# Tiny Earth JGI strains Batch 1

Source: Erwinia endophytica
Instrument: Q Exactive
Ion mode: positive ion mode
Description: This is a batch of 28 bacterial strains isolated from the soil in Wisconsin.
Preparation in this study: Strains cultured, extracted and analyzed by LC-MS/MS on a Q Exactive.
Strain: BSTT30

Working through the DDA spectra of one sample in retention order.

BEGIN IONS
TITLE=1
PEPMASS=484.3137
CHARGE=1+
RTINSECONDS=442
70.066 77 C4H8N+
72.082 31 C4H10N+
84.045 2
84.082 5 C5H10N+
86.097 28 C5H12N+
118.087 1
127.087 63 C6H11N2O+
129.103 3
147.077 2
155.082 72 C7H11N2O2+
169.134 6 C9H17N2O+
181.097 1
185.166 20 C10H21N2O+
213.161 12 C11H21N2O2+
215.140 95 C10H19N2O3+
226.156 7 C11H20N3O2+
254.150 12 C12H20N3O3+
255.135 4 C12H19N2O4+
272.161 100 C12H22N3O4+
274.039 3
292.051 3
322.215 2
339.241 6 C17H31N4O3+ (C6H11NO3 lost)
367.235 5 C18H31N4O4+ (C5H11NO2 lost)
385.245 5 C18H33N4O5+ (C5H9NO lost)
395.230 4
466.304 5 C23H40N5O5+ (H2O lost)
484.314 21 C23H42N5O6+ (precursor)
END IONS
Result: C23H42N5O6+; most likely C23H41N5O6 as [M+H]+. No structure assigned. Class: Polypeptides. (p = 1.00).
Chance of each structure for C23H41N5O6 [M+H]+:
  CC(C)CC(NC(=O)C(N)C(C)C)C(=O)NCC(=O)N1CCCC1C(=O)NC(C(=O)O)C(C)C, p=0.47
  CCC(C)C(NC(=O)C(N)C(C)C)C(=O)NCC(=O)N1CCCC1C(=O)NC(C(=O)O)C(C)C (in silico), p=0.04
  CCC(C)C(N)C(=O)NC(C(=O)NCC(=O)N1CCCC1C(=O)NC(C(=O)O)C(C)C)C(C)C (in silico), p=0.04
  something else, p=0.45

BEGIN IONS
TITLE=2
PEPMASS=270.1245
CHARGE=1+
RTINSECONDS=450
52.071 3
64.000 3
67.008 3
84.045 18 C4H6NO+ (C11H10N2O lost)
84.082 3
86.097 5
125.072 25 C6H9N2O+ (C9H7NO lost)
132.081 47 C9H10N+ (C6H6N2O2 lost)
135.018 3
139.050 16 C6H7N2O2+ (C9H9N lost)
142.066 4
153.067 7 C7H9N2O2+ (C8H7N lost)
158.061 6 C10H8NO+ (C5H8N2O lost)
159.092 26 C10H11N2+ (C5H5NO2 lost)
225.103 100 C14H13N2O+ (CH3NO lost)
226.012 3
252.088 16
252.114 23 C15H14N3O+ (H2O lost)
253.098 27 C15H13N2O2+ (NH3 lost)
270.124 100 C15H16N3O2+ (precursor)
END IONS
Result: The ion is C15H16N3O2+. (p = 0.98)

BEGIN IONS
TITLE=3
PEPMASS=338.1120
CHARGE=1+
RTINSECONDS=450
55.055 7 C4H7+
70.066 51 C4H8N+
72.082 93 C4H10N+
84.045 3
84.082 17 C5H10N+
86.097 66 C5H12N+
98.097 14 C6H12N+
110.072 15 C5H8N3+
116.071 10 C5H10NO2+
120.081 9 C8H10N+
128.071 12 C6H10NO2+
129.102 3
138.053 3
152.032 15 C5H7NNaO3+ (C11H10N2O lost)
167.155 39
181.074 18 C10H10N2Na+ (C6H7NO4 lost)
185.165 46
186.169 6
195.150 17
213.160 3
223.145 23
237.121 9
241.156 3
244.130 13
244.166 3
334.175 11
335.179 7
338.112 100 C16H17N3NaO4+ (precursor)
END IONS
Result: The ion is C16H17N3NaO4+. Another ion of the same compound would help confirm this. (p = 0.95)

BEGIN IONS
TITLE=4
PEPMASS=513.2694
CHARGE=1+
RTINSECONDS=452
53.922 1
70.066 21 C4H8N+
72.082 5 C4H10N+
84.082 1
86.097 9 C5H12N+
101.072 1
110.072 7 C5H8N3+
120.081 1
129.103 3 C6H13N2O+
130.065 1
136.076 2
138.053 8 C5H9NNaO2+
156.077 5 C6H10N3O2+
158.058 4 C8H9NNaO+
175.108 2
204.064 1
217.134 1
229.155 2
245.114 2
245.129 2
251.137 5 C11H20N2NaO3+
303.132 23 C14H20N2NaO4+
350.205 1
382.017 1
400.185 57 C19H27N3NaO5+ (C6H11NO lost)
454.419 1
491.876 1
513.270 100 C25H38N4NaO6+ (precursor)
END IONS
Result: C25H38N4NaO6+; most likely C25H38N4O6 as [M+Na]+. No structure assigned. (p = 0.98).
Chance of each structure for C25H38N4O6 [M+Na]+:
  tyrosyl-l-valyl-l-prolyl-l-leucine, CC(C)CC(NC(=O)C1CCCN1C(=O)C(NC(=O)C(N)Cc1ccc(O)cc1)C(C)C)C(=O)O, p=0.12
  CCC(C)C(NC(=O)C1CCCN1C(=O)C(NC(=O)C(N)Cc1ccc(O)cc1)C(C)C)C(=O)O (in silico), p=0.04
  something else, p=0.84

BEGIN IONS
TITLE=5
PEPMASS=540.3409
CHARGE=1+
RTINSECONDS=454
70.066 100 C4H8N+
71.069 2
72.082 2
86.097 43 C5H12N+
98.061 8 C5H8NO+
102.056 2
126.056 10 C6H8NO2+
129.102 2
133.990 2
136.120 2
141.103 2
155.118 3
183.113 2
183.150 42 C10H19N2O+
195.114 3
200.140 14 C9H18N3O2+
211.145 44 C11H19N2O2+
215.140 26 C10H19N2O3+
217.118 6
229.155 2
233.150 2
308.198 9 C16H26N3O3+
312.192 8
325.866 2
330.204 18 C15H28N3O5+
421.282 3
427.257 41 C20H35N4O6+ (C6H11NO lost)
540.341 9 C26H46N5O7+ (precursor)
END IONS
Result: C26H46N5O7+; most likely C26H45N5O7 as [M+H]+. No structure assigned. Class: Polypeptides. (p = 0.98).
Chance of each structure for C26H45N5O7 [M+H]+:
  CCC(C)C(N)C(=O)N1CCCC1C(=O)N1CCCC1C(=O)NC(CC(C)C)C(=O)NC(C(=O)O)C(C)O, p=0.07
  CCC(C)C(N)C(=O)N1CCCC1C(=O)N1CCCC1C(=O)NC(C(=O)NC(C(=O)O)C(C)O)C(C)CC (in silico), p=0.04
  something else, p=0.89

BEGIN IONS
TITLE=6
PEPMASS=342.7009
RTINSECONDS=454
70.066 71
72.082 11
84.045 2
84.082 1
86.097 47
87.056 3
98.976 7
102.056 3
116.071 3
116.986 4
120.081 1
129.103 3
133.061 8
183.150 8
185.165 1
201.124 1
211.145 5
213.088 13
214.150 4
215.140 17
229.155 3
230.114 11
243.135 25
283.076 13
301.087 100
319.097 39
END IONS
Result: No annotation.

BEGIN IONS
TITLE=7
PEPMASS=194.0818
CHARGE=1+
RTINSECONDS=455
58.066 1
93.058 3
106.066 3
118.066 4
120.045 3
121.053 18 C7H7NO+•
130.066 12 C9H8N+ (CH2O2 + H2O lost)
131.074 3
132.045 1
132.081 10 C9H10N+ (CH2O3 lost)
133.053 14 C8H7NO+•
135.044 6 C8H7O2+ (C2H5NO lost)
144.045 24 C9H6NO+ (CH6O2 lost)
146.061 90 C9H8NO+ (CH4O2 lost)
148.076 10 C9H10NO+ (CH2O2 lost)
149.060 2
158.097 4
159.068 100 C10H9NO+•
160.076 15
161.084 6
176.072 4 C10H10NO2+ (H2O lost)
176.107 6
177.079 52 C10H11NO2+•
194.082 11 C10H12NO3+ (precursor)
END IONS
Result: C10H12NO3+; most likely C10H11NO3 as [M+H]+. No structure assigned. (p = 0.73)

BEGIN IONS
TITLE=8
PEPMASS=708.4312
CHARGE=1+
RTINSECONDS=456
70.066 91 C4H8N+
72.082 82 C4H10N+
116.071 16 C5H10NO2+
117.898 4
120.081 4
155.082 5 C7H11N2O2+
169.134 32 C9H17N2O+
171.113 13 C8H15N2O2+
171.150 7 C9H19N2O+
197.129 50 C10H17N2O2+
199.108 34 C9H15N2O3+
199.144 6 C10H19N2O2+
201.124 4 C9H17N2O3+
213.124 100 C10H17N2O3+
245.799 4
253.191 4
270.181 4 C13H24N3O3+
280.166 32 C14H22N3O3+
296.198 27 C15H26N3O3+
298.177 96 C14H24N3O4+
369.251 8
379.235 14
397.245 73
447.722 4
468.317 4 C22H46NO9+
478.303 16
496.315 58 C24H42N5O6+
571.689 4
END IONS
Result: C34H58N7O9+; most likely C34H57N7O9 as [M+H]+. No structure assigned. Class: Polypeptides. (p = 0.98).
Chance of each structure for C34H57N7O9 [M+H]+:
  CC(C)C(NC(=O)C(NC(=O)C1CCCN1C(=O)C(N)C(C)O)C(C)C)C(=O)NC(C(=O)N1CCCC1C(=O)N1CCCC1C(=O)O)C(C)C, p=0.49
  something else, p=0.51

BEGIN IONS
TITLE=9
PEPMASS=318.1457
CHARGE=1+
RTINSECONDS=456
70.066 4
84.082 33 C5H10N+
86.097 1
118.066 1
130.065 1
130.087 4
144.045 100 C9H6NO+ (C7H14N2O3 lost)
147.113 5 C6H15N2O2+ (C10H5NO2 lost)
159.092 1
227.118 2
255.113 32 C15H15N2O2+ (CH5NO2 lost)
318.146 15 C16H20N3O4+ (precursor)
END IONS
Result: C16H20N3O4+; most likely C16H19N3O4 as [M+H]+. No structure assigned. (p = 0.98).
Chance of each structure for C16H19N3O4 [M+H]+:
  NC(CCCCNC(=O)C(=O)c1c[nH]c2ccccc12)C(=O)O (in silico), p=0.13
  something else, p=0.87

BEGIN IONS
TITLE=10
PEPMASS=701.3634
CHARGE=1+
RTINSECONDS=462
70.066 35 C4H8N+
77.917 2
86.097 2
116.914 2
127.087 11 C6H11N2O+
130.050 3
147.077 19 C5H11N2O3+
155.082 16 C7H11N2O2+
159.092 13 C10H11N2+
175.005 2
188.777 2
200.145 2
226.120 3
227.103 7 C10H15N2O4+
244.130 100 C10H18N3O4+
255.149 4
256.130 2
272.176 14 C16H22N3O+
301.151 28
373.729 2
384.189 3
394.286 2
402.199 27 C16H28N5O7+
448.406 2
497.935 2
664.761 2
683.354 2
701.364 13 C33H49N8O9+ (precursor)
END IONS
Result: C33H49N8O9+; most likely C33H48N8O9 as [M+H]+. No structure assigned. Class: Polypeptides. (p = 0.99)

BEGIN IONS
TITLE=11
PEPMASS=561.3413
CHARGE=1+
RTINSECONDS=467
70.066 100 C4H8N+
71.069 5
74.061 3
84.045 5 C4H6NO+
84.082 5 C5H10N+
86.097 23 C5H12N+
101.072 5 C4H9N2O+
110.072 5 C5H8N3+
116.071 5 C5H10NO2+
120.081 5 C8H10N+
123.056 23 C6H7N2O+
129.103 5 C6H13N2O+
130.050 15 C5H8NO3+
147.077 17 C5H11N2O3+
183.150 24 C10H19N2O+
208.145 5 C11H18N3O+
211.145 35 C11H19N2O2+
220.825 3
226.119 4
229.155 7 C11H21N2O3+
236.140 13 C12H18N3O2+
248.125 6 C9H18N3O5+
326.208 17 C16H28N3O4+
333.193 4
340.161 4
358.340 4
516.731 4
551.186 4
END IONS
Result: C28H45N6O6+; most likely C28H44N6O6 as [M+H]+. No structure assigned. (p = 0.91)

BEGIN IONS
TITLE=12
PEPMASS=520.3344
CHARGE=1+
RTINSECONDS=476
70.066 32
72.082 4
73.066 2
84.082 3
86.097 10
87.045 6 C4H7O2+
89.061 100 C4H9O2+
102.056 2
129.103 2
129.132 2
133.086 51 C6H13O3+
135.847 2
136.076 10
141.861 2
177.113 12 C8H17O4+
195.887 2
198.071 2
211.250 2
231.213 2
325.937 2
391.682 2
394.195 4
451.301 2
462.112 2
475.728 3
476.229 4
503.306 7
511.719 3
END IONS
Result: The ion is C22H50NO12+. Class: Organooxygen compounds. (p = 0.98)
